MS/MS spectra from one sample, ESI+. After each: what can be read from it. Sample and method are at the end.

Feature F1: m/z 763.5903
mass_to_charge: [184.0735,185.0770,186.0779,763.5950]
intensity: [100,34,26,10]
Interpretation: Unassigned. RT 18.2 min.

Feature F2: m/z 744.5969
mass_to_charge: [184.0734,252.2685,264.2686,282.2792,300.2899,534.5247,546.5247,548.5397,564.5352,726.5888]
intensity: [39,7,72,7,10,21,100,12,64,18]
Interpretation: Level 3: related to HexCer 35:1;O2, with +CH2O (+30.0106 Da). So [M+H]+ of C42H81NO9. Treat the relationship as a lead only. RT 18.3 min.
Assigned peaks: 564.5352 C36H70NO3+ loss of C6H12O6; 548.5397 C36H70NO2+ loss of C6H12O7; 546.5247 C36H68NO2+ loss of C6H14O7; 534.5247 C35H68NO2+; 300.2899 C18H38NO2+; 282.2792 C18H36NO+; 264.2686 C18H34N+; 252.2685 C17H34N+

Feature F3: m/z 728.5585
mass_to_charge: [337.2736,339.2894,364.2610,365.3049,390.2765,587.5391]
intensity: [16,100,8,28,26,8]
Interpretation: C41H79NO7P+; most likely C41H78NO7P as [M+H]+. No structure assigned. Likely class: Glycerophospholipids. Estimated probability 0.97. RT 19.2 min.
Assigned peaks: 587.5391 C39H71O3+ loss of C2H8NO4P; 390.2765 C20H41NO4P+; 365.3049 C23H41O3+; 364.2610 C18H39NO4P+; 339.2894 C21H39O3+; 337.2736 C21H37O3+

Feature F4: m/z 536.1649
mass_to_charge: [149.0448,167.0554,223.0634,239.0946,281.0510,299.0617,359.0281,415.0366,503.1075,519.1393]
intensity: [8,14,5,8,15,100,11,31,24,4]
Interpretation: No annotation. RT 18.2 min.

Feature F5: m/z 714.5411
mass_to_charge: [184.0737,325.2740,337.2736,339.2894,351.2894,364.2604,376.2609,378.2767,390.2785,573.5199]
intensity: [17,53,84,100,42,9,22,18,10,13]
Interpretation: Ion formula C40H77NO7P+; adduct and structure open. Likely class: Glycerophospholipids. Estimated probability 0.99. RT 18.8 min.
Assigned peaks: 378.2767 C19H41NO4P+; 376.2609 C19H39NO4P+; 364.2604 C18H39NO4P+; 351.2894 C22H39O3+; 339.2894 C21H39O3+; 337.2736 C21H37O3+; 325.2740 C20H37O3+

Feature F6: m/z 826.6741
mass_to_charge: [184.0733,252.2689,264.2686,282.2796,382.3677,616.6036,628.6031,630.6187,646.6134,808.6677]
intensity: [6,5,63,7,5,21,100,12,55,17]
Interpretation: C48H92NO9+; most likely C48H91NO9 as [M+H]+. No structure assigned. Estimated probability 0.94. RT 18.4 min.
Assigned peaks: 808.6677 C48H90NO8+ loss of H2O; 646.6134 C42H80NO3+ loss of C6H12O6; 630.6187 C42H80NO2+ loss of C6H12O7; 628.6031 C42H78NO2+ loss of C6H14O7; 616.6036 C41H78NO2+; 382.3677 C24H48NO2+; 282.2796 C18H36NO+; 264.2686 C18H34N+; 252.2689 C17H34N+

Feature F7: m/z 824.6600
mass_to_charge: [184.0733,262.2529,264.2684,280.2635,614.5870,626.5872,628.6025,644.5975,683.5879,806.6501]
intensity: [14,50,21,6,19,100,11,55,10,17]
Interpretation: C48H90NO9+; most likely C48H89NO9 as [M+H]+. No structure assigned. Likely class: Sphingolipids. Estimated probability 0.98. RT 19.2 min.
Assigned peaks: 806.6501 C48H88NO8+ loss of H2O; 644.5975 C42H78NO3+ loss of C6H12O6; 628.6025 C42H78NO2+ loss of C6H12O7; 626.5872 C42H76NO2+ loss of C6H14O7; 614.5870 C41H76NO2+; 280.2635 C18H34NO+; 264.2684 C18H34N+; 262.2529 C18H32N+

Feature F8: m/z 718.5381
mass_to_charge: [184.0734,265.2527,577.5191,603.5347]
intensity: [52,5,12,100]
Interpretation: Ion formula C39H77NO8P+; adduct and structure open. Likely class: Glycerophospholipids. Estimated probability 0.97. RT 19.0 min.
Assigned peaks: 577.5191 C37H69O4+ loss of C2H8NO4P; 265.2527 C18H33O+

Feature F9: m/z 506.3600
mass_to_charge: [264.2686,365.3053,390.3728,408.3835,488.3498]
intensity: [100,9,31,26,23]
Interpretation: [M+H]+ of CerP 26:1;O2, C26H52NO6P. Estimated probability 0.97. RT 19.2 min.
Assigned peaks: 488.3498 C26H51NO5P+ loss of H2O; 408.3835 C26H50NO2+ loss of H3PO4; 365.3053 C23H41O3+ loss of C3H12NO3P; 264.2686 C18H34N+

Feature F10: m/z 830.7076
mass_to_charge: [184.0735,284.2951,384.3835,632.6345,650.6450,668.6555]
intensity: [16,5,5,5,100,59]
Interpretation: C48H96NO9+; most likely C48H95NO9 as [M+H]+. No structure assigned. Likely class: Sphingolipids. Estimated probability 0.94. RT 19.3 min.
Assigned peaks: 668.6555 C42H86NO4+ loss of C6H10O5; 650.6450 C42H84NO3+ loss of C6H12O6; 632.6345 C42H82NO2+ loss of C6H14O7; 384.3835 C24H50NO2+; 284.2951 C18H38NO+

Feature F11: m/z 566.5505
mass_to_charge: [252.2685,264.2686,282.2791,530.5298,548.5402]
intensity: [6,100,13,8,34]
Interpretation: Level 3: Cer 18:1;O2/18:0 | C36H71NO3 | [M+H]+. RT 19.3 min.
Assigned peaks: 548.5402 C36H70NO2+ loss of H2O; 530.5298 C36H68NO+ loss of 2 H2O; 282.2791 C18H36NO+; 264.2686 C18H34N+; 252.2685 C17H34N+

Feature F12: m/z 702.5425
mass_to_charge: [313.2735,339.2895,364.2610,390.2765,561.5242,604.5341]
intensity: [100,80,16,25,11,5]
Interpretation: C39H77NO7P+; most likely C39H76NO7P as [M+H]+. No structure assigned. Likely class: Glycerophospholipids. Estimated probability 0.96. RT 18.9 min.
Assigned peaks: 561.5242 C37H69O3+ loss of C2H8NO4P; 390.2765 C20H41NO4P+; 364.2610 C18H39NO4P+; 339.2895 C21H39O3+; 313.2735 C19H37O3+

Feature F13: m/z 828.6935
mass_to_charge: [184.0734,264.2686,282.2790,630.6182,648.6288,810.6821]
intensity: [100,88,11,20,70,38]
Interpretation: Lipid HexCer 42:1;O3 (C48H93NO9, [M+H]+), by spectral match. Class: hexosylceramide. RT 19.4 min.
Assigned peaks: 810.6821 C48H92NO8+ loss of H2O; 630.6182 C42H80NO2+ loss of C6H14O7; 264.2686 C18H34N+

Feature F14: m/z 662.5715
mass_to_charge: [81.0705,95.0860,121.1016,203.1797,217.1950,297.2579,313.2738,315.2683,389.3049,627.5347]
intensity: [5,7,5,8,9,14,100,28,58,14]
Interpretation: Level 3: DG 16:0_22:4 | C41H72O5 | [M+NH4]+. RT 19.6 min.
Assigned peaks: 627.5347 C41H71O4+ loss of H2O + NH3; 389.3049 C25H41O3+; 315.2683 C22H35O+; 313.2738 C19H37O3+; 297.2579 C22H33+; 217.1950 C16H25+; 203.1797 C15H23+; 121.1016 C9H13+; 95.0860 C7H11+; 81.0705 C6H9+

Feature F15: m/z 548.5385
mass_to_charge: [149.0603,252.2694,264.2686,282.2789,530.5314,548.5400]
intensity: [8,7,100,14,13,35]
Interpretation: Ion formula C36H70NO2+; adduct and structure open. Likely class: Sphingolipids. Estimated probability 1.00. RT 19.3 min.
Assigned peaks: 548.5400 C36H70NO2+ (precursor); 530.5314 C36H68NO+ loss of H2O; 282.2789 C18H36NO+; 264.2686 C18H34N+; 252.2694 C17H34N+

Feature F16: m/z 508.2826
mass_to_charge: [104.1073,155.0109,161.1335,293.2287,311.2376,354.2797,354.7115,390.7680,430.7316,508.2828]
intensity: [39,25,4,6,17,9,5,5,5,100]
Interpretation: No annotation. RT 18.9 min.

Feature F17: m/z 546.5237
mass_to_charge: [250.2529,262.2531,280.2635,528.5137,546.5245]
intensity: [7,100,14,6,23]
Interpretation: Ion formula C36H68NO2+; adduct and structure open. Likely class: Fatty Acyls. Estimated probability 1.00. RT 18.8 min.
Assigned peaks: 546.5245 C36H68NO2+ (precursor); 528.5137 C36H66NO+ loss of H2O; 280.2635 C18H34NO+; 262.2531 C18H32N+; 250.2529 C17H32N+

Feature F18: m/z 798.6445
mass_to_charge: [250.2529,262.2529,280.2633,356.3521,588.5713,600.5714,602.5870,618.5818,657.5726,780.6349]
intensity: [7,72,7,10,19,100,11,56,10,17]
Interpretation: C46H88NO9+; most likely C46H87NO9 as [M+H]+. No structure assigned. Likely class: Sphingolipids. Estimated probability 0.97. RT 19.2 min.
Assigned peaks: 780.6349 C46H86NO8+ loss of H2O; 618.5818 C40H76NO3+ loss of C6H12O6; 602.5870 C40H76NO2+ loss of C6H12O7; 600.5714 C40H74NO2+ loss of C6H14O7; 588.5713 C39H74NO2+; 356.3521 C22H46NO2+; 280.2633 C18H34NO+; 262.2529 C18H32N+; 250.2529 C17H32N+

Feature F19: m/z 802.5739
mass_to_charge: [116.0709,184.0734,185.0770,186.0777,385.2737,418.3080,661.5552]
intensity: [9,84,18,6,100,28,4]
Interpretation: Tentative composition C47H81NO7P+. Likely class: Glycerophospholipids. Estimated probability 0.82. RT 18.8 min.
Assigned peaks: 661.5552 C45H73O3+ loss of C2H8NO4P; 418.3080 C22H45NO4P+; 385.2737 C25H37O3+; 116.0709 C5H10NO2+

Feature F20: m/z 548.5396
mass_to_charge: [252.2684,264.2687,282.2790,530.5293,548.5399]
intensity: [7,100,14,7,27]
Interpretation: Ion formula C36H70NO2+; adduct and structure open. Likely class: Sphingolipids. Estimated probability 1.00. RT 19.5 min.
Assigned peaks: 548.5399 C36H70NO2+ (precursor); 530.5293 C36H68NO+ loss of H2O; 282.2790 C18H36NO+; 264.2687 C18H34N+; 252.2684 C17H34N+

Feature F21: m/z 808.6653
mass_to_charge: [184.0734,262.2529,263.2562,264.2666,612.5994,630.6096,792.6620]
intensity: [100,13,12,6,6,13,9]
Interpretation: Unknown. RT 19.4 min.

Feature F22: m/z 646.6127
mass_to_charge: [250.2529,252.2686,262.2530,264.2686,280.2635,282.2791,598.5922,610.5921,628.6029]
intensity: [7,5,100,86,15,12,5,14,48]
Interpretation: ceramide; Cer 42:3;O2; C42H79NO3; [M+H]+. RT 19.4 min.
Assigned peaks: 628.6029 C42H78NO2+ loss of H2O; 610.5921 C42H76NO+ loss of 2 H2O; 598.5922 C41H76NO+ loss of CH4O2; 282.2791 C18H36NO+; 280.2635 C18H34NO+; 264.2686 C18H34N+; 262.2530 C18H32N+; 252.2686 C17H34N+; 250.2529 C17H32N+

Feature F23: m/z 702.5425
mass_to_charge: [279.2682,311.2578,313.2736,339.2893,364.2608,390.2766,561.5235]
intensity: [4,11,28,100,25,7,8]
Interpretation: C39H77NO7P+; most likely C39H76NO7P as [M+H]+. No structure assigned. Likely class: Glycerophospholipids. Estimated probability 0.99. RT 19.1 min.
Assigned peaks: 561.5235 C37H69O3+ loss of C2H8NO4P; 390.2766 C20H41NO4P+; 364.2608 C18H39NO4P+; 339.2893 C21H39O3+; 313.2736 C19H37O3+; 311.2578 C19H35O3+; 279.2682 C19H35O+

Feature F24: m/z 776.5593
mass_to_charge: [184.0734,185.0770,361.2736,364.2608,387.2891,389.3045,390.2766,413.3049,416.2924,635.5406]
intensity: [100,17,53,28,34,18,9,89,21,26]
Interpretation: Ion formula C45H79NO7P+; adduct and structure open. Likely class: Glycerophospholipids. Estimated probability 0.99. RT 18.5 min.
Assigned peaks: 635.5406 C43H71O3+ loss of C2H8NO4P; 416.2924 C22H43NO4P+; 413.3049 C27H41O3+; 390.2766 C20H41NO4P+; 389.3045 C25H41O3+; 387.2891 C25H39O3+; 364.2608 C18H39NO4P+; 361.2736 C23H37O3+

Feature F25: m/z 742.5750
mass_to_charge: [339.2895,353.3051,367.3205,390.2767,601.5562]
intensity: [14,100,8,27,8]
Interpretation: C42H81NO7P+; most likely C42H80NO7P as [M+H]+. No structure assigned. Likely class: Glycerophospholipids. Estimated probability 0.92. RT 19.3 min.
Assigned peaks: 601.5562 C40H73O3+ loss of C2H8NO4P; 390.2767 C20H41NO4P+; 367.3205 C23H43O3+; 353.3051 C22H41O3+; 339.2895 C21H39O3+

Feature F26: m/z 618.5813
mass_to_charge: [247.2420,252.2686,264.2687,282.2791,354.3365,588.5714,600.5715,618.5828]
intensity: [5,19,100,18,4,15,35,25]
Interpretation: [M+H]+ of Cer 18:1;O2/22:2, C40H75NO3 (rule-based lipid annotation). RT 19.1 min.
Assigned peaks: 618.5828 C40H76NO3+ (precursor); 600.5715 C40H74NO2+ loss of H2O; 588.5714 C39H74NO2+ loss of CH2O; 354.3365 C22H44NO2+; 282.2791 C18H36NO+; 264.2687 C18H34N+; 252.2686 C17H34N+; 247.2420 C18H31+

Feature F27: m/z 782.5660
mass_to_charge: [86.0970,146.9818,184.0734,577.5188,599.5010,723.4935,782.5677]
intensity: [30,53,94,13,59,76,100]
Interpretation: Ion formula C42H82NNaO8P+; adduct and structure open. Likely class: Glycerophospholipids. Estimated probability 0.97. RT 18.3 min.
Assigned peaks: 782.5677 C42H82NNaO8P+ (precursor); 723.4935 C39H73NaO8P+ loss of C3H9N; 146.9818 C2H5NaO4P+; 86.0970 C5H12N+

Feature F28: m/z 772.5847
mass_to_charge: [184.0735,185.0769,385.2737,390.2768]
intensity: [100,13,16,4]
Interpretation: Ion formula C43H83NO8P+; adduct and structure open. Likely class: Glycerophospholipids. Estimated probability 0.99. RT 18.1 min.
Assigned peaks: 390.2768 C20H41NO4P+; 385.2737 C25H37O3+

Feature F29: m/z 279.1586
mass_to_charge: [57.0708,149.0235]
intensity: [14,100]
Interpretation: C16H23O4+; most likely C16H22O4 as [M+H]+. No structure assigned. Likely class: Benzene and substituted derivatives. Estimated probability 0.95. RT 18.6 min.
Structure candidates for C16H22O4 [M+H]+, most likely first: Dibutyl phthalate, CCCCOC(=O)c1ccccc1C(=O)OCCCC: 30%; Diisobutyl phthalate, CC(C)COC(=O)c1ccccc1C(=O)OCC(C)C: 14%; MEHP, CCCCC(CC)COC(=O)c1ccccc1C(=O)O: 6%; other: 50%
Assigned peaks: 149.0235 C8H5O3+ loss of C8H18O; 57.0708 C4H9+

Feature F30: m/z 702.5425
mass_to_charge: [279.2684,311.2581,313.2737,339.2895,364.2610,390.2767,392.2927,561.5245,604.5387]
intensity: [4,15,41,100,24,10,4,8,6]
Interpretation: C39H77NO7P+; most likely C39H76NO7P as [M+H]+. No structure assigned. Likely class: Glycerophospholipids. Estimated probability 0.98. RT 19.2 min.
Assigned peaks: 561.5245 C37H69O3+ loss of C2H8NO4P; 392.2927 C20H43NO4P+; 390.2767 C20H41NO4P+; 364.2610 C18H39NO4P+; 339.2895 C21H39O3+; 313.2737 C19H37O3+; 311.2581 C19H35O3+; 279.2684 C19H35O+

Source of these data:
Species: Mus musculus
Acquired on: Q Exactive
Study design: LC-MS/MS data from mouse whole brain lipid extracts and lipid standard mixes were acquired to support FDR-controlled metabolite annotation for imaging mass spectrometry. The runs differ mainly in collision energy and sample type (brain extract vs standard mix).
Sample: genotype: wild type; material: whole brain; extract: chloroform lipid extract, 3x diluted
Study: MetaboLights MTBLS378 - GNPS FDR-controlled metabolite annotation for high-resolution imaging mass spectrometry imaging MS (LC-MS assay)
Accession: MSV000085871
